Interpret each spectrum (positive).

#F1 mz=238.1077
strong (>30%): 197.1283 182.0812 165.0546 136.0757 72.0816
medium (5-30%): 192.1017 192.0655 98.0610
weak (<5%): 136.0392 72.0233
C12H16NO4+; most likely C12H15NO4 as [M+H]+. No structure assigned. Retention 382 s.
Annotated peaks: 72.0816: C4H10N+ | 98.0610: C5H8NO+ | 136.0392: C7H6NO2+ | 136.0757: C8H10NO+ | 165.0546: C9H9O3+ (C3H7NO lost) | 182.0812: C9H12NO3+ (C3H4O lost) | 192.0655: C10H10NO3+ (C2H6O lost) | 192.1017: C11H14NO2+ (CH2O2 lost)
Chance of each structure for C12H15NO4 [M+H]+: 20% 3-(4-hydroxyphenyl)-2-(propanoylamino)propanoic acid, CCC(=O)NC(Cc1ccc(O)cc1)C(=O)O | 80% something else

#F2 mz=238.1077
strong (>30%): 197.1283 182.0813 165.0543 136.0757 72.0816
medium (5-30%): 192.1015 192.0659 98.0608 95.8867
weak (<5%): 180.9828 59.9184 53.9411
C12H16NO4+; most likely C12H15NO4 as [M+H]+. No structure assigned. Likely class: Carboxylic acids and derivatives. Retention 379 s.
Annotated peaks: 72.0816: C4H10N+ | 98.0608: C5H8NO+ | 136.0757: C8H10NO+ | 165.0543: C9H9O3+ (C3H7NO lost) | 182.0813: C9H12NO3+ (C3H4O lost) | 192.0659: C10H10NO3+ (C2H6O lost) | 192.1015: C11H14NO2+ (CH2O2 lost)
Chance of each structure for C12H15NO4 [M+H]+: 20% 3-(4-hydroxyphenyl)-2-(propanoylamino)propanoic acid, CCC(=O)NC(Cc1ccc(O)cc1)C(=O)O | 80% something else

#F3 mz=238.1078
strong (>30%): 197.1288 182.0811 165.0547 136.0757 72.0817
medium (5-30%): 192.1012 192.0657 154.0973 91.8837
C12H16NO4+; most likely C12H15NO4 as [M+H]+. No structure assigned. Likely class: Carboxylic acids and derivatives. Retention 374 s.
Annotated peaks: 72.0817: C4H10N+ | 136.0757: C8H10NO+ | 165.0547: C9H9O3+ (C3H7NO lost) | 182.0811: C9H12NO3+ (C3H4O lost) | 192.0657: C10H10NO3+ (C2H6O lost) | 192.1012: C11H14NO2+ (CH2O2 lost)
Chance of each structure for C12H15NO4 [M+H]+: 20% 3-(4-hydroxyphenyl)-2-(propanoylamino)propanoic acid, CCC(=O)NC(Cc1ccc(O)cc1)C(=O)O | 80% something else

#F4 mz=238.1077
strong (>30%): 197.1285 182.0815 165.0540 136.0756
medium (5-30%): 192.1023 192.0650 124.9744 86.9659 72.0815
C12H16NO4+; most likely C12H15NO4 as [M+H]+. No structure assigned. Likely class: Carboxylic acids and derivatives. Retention 370 s.
Annotated peaks: 72.0815: C4H10N+ | 136.0756: C8H10NO+ | 165.0540: C9H9O3+ (C3H7NO lost) | 182.0815: C9H12NO3+ (C3H4O lost) | 192.0650: C10H10NO3+ (C2H6O lost) | 192.1023: C11H14NO2+ (CH2O2 lost)
Chance of each structure for C12H15NO4 [M+H]+: 20% 3-(4-hydroxyphenyl)-2-(propanoylamino)propanoic acid, CCC(=O)NC(Cc1ccc(O)cc1)C(=O)O | 80% something else

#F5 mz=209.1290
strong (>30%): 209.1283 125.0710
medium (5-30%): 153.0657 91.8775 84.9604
Composition C11H17N2O2+; not identified further. Retention 424 s.
Annotated peaks: 125.0710: C6H9N2O+ (C5H8O lost) | 153.0657: C7H9N2O2+ (C4H8 lost) | 209.1283: C11H17N2O2+ precursor

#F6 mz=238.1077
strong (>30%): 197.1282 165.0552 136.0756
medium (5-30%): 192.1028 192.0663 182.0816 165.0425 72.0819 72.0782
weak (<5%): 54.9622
C12H16NO4+; most likely C12H15NO4 as [M+H]+. No structure assigned. Retention 368 s.
Annotated peaks: 136.0756: C8H10NO+ | 165.0425: C8H7NO3+• | 165.0552: C9H9O3+ (C3H7NO lost) | 182.0816: C9H12NO3+ (C3H4O lost) | 192.0663: C10H10NO3+ (C2H6O lost) | 192.1028: C11H14NO2+ (CH2O2 lost)
Chance of each structure for C12H15NO4 [M+H]+: 20% 3-(4-hydroxyphenyl)-2-(propanoylamino)propanoic acid, CCC(=O)NC(Cc1ccc(O)cc1)C(=O)O | 80% something else

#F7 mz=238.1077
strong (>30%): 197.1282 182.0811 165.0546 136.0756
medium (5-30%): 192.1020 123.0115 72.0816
C12H16NO4+; most likely C12H15NO4 as [M+H]+. No structure assigned. Likely class: Carboxylic acids and derivatives. Retention 365 s.
Annotated peaks: 72.0816: C4H10N+ | 136.0756: C8H10NO+ | 165.0546: C9H9O3+ (C3H7NO lost) | 182.0811: C9H12NO3+ (C3H4O lost) | 192.1020: C11H14NO2+ (CH2O2 lost)
Chance of each structure for C12H15NO4 [M+H]+: 20% 3-(4-hydroxyphenyl)-2-(propanoylamino)propanoic acid, CCC(=O)NC(Cc1ccc(O)cc1)C(=O)O | 80% something else

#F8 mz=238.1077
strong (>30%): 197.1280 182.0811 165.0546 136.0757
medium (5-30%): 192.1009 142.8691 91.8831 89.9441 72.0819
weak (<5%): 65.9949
C12H16NO4+; most likely C12H15NO4 as [M+H]+. No structure assigned. Likely class: Carboxylic acids and derivatives. Retention 367 s.
Annotated peaks: 136.0757: C8H10NO+ | 165.0546: C9H9O3+ (C3H7NO lost) | 182.0811: C9H12NO3+ (C3H4O lost)
Chance of each structure for C12H15NO4 [M+H]+: 20% 3-(4-hydroxyphenyl)-2-(propanoylamino)propanoic acid, CCC(=O)NC(Cc1ccc(O)cc1)C(=O)O | 80% something else

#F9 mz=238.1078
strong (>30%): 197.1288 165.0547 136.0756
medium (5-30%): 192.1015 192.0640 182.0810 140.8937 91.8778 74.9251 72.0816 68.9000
C12H16NO4+; most likely C12H15NO4 as [M+H]+. No structure assigned. Likely class: Carboxylic acids and derivatives. Retention 361 s.
Annotated peaks: 72.0816: C4H10N+ | 136.0756: C8H10NO+ | 165.0547: C9H9O3+ (C3H7NO lost) | 182.0810: C9H12NO3+ (C3H4O lost) | 192.1015: C11H14NO2+ (CH2O2 lost)
Chance of each structure for C12H15NO4 [M+H]+: 20% 3-(4-hydroxyphenyl)-2-(propanoylamino)propanoic acid, CCC(=O)NC(Cc1ccc(O)cc1)C(=O)O | 80% something else

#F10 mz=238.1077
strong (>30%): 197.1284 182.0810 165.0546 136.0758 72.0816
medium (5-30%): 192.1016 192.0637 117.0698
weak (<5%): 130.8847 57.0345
C12H16NO4+; most likely C12H15NO4 as [M+H]+. No structure assigned. Likely class: Carboxylic acids and derivatives. Retention 376 s.
Annotated peaks: 57.0345: C3H5O+ | 72.0816: C4H10N+ | 117.0698: C9H9+ | 136.0758: C8H10NO+ | 165.0546: C9H9O3+ (C3H7NO lost) | 182.0810: C9H12NO3+ (C3H4O lost) | 192.1016: C11H14NO2+ (CH2O2 lost)
Chance of each structure for C12H15NO4 [M+H]+: 20% 3-(4-hydroxyphenyl)-2-(propanoylamino)propanoic acid, CCC(=O)NC(Cc1ccc(O)cc1)C(=O)O | 80% something else

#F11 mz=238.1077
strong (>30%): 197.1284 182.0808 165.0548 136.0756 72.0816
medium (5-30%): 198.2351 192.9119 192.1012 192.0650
C12H16NO4+; most likely C12H15NO4 as [M+H]+. No structure assigned. Retention 373 s.
Annotated peaks: 72.0816: C4H10N+ | 136.0756: C8H10NO+ | 165.0548: C9H9O3+ (C3H7NO lost) | 182.0808: C9H12NO3+ (C3H4O lost) | 192.0650: C10H10NO3+ (C2H6O lost) | 192.1012: C11H14NO2+ (CH2O2 lost)
Chance of each structure for C12H15NO4 [M+H]+: 20% 3-(4-hydroxyphenyl)-2-(propanoylamino)propanoic acid, CCC(=O)NC(Cc1ccc(O)cc1)C(=O)O | 80% something else

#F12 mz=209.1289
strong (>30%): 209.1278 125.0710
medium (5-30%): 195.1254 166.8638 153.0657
Composition C11H17N2O2+; not identified further. Retention 412 s.
Annotated peaks: 125.0710: C6H9N2O+ (C5H8O lost) | 153.0657: C7H9N2O2+ (C4H8 lost) | 209.1278: C11H17N2O2+ precursor

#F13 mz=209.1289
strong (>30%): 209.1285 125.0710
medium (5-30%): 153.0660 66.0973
Composition C11H17N2O2+; not identified further. Retention 372 s.
Annotated peaks: 125.0710: C6H9N2O+ (C5H8O lost) | 153.0660: C7H9N2O2+ (C4H8 lost) | 209.1285: C11H17N2O2+ precursor

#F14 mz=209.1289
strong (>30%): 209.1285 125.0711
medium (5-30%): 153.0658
Composition C11H17N2O2+; not identified further. Retention 420 s.
Annotated peaks: 125.0711: C6H9N2O+ (C5H8O lost) | 153.0658: C7H9N2O2+ (C4H8 lost) | 209.1285: C11H17N2O2+ precursor

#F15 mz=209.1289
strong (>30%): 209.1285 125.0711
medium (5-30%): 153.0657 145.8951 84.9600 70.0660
Composition C11H17N2O2+; not identified further. Retention 404 s.
Annotated peaks: 70.0660: C4H8N+ | 125.0711: C6H9N2O+ (C5H8O lost) | 153.0657: C7H9N2O2+ (C4H8 lost) | 209.1285: C11H17N2O2+ precursor

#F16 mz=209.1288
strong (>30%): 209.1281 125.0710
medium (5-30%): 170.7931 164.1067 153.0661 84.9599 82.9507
Composition C11H17N2O2+; not identified further. Retention 400 s.
Annotated peaks: 125.0710: C6H9N2O+ (C5H8O lost) | 153.0661: C7H9N2O2+ (C4H8 lost) | 164.1067: C10H14NO+ (CH3NO lost) | 209.1281: C11H17N2O2+ precursor

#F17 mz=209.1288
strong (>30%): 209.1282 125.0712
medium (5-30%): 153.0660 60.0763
Composition C11H17N2O2+; not identified further. Retention 409 s.
Annotated peaks: 125.0712: C6H9N2O+ (C5H8O lost) | 153.0660: C7H9N2O2+ (C4H8 lost) | 209.1282: C11H17N2O2+ precursor

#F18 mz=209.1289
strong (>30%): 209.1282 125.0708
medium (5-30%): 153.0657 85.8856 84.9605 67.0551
Composition C11H17N2O2+; not identified further. Retention 395 s.
Annotated peaks: 67.0551: C5H7+ | 125.0708: C6H9N2O+ (C5H8O lost) | 153.0657: C7H9N2O2+ (C4H8 lost) | 209.1282: C11H17N2O2+ precursor

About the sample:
Sample origin: Streptomyces coelicolor
Instrument: Diones UltiMate 3000
Preparation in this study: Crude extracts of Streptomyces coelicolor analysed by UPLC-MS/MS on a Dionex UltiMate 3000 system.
Project: Streptomyces data August 2019
MassIVE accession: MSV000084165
